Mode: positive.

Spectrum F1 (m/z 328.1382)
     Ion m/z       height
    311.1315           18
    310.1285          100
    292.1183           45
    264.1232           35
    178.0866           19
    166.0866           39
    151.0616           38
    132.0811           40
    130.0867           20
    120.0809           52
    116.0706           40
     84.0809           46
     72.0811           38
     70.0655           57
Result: Ion formula probably C15H22NO7+. Estimated probability 0.82. RT = 30 s.
Annotated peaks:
- 70.0655: C4H8N+
- 72.0811: C4H10N+
- 84.0809: C5H10N+
- 116.0706: C5H10NO2+
- 120.0809: C8H10N+
- 130.0867: C6H12NO2+
- 132.0811: C9H10N+
- 166.0866: C9H12NO2+
- 178.0866: C10H12NO2+
- 264.1232: C14H18NO4+ loss of CH2O2 + H2O
- 292.1183: C15H18NO5+ loss of 2 H2O
- 310.1285: C15H20NO6+ loss of H2O

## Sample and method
Sample origin: Mus musculus
MS platform: Q Exactive
Study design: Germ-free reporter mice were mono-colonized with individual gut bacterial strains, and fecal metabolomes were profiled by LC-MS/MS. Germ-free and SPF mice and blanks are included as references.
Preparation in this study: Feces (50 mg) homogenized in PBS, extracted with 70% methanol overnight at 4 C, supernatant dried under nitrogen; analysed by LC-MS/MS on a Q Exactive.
Material: feces
Study: Mono-Colonized GF Reporter Mice
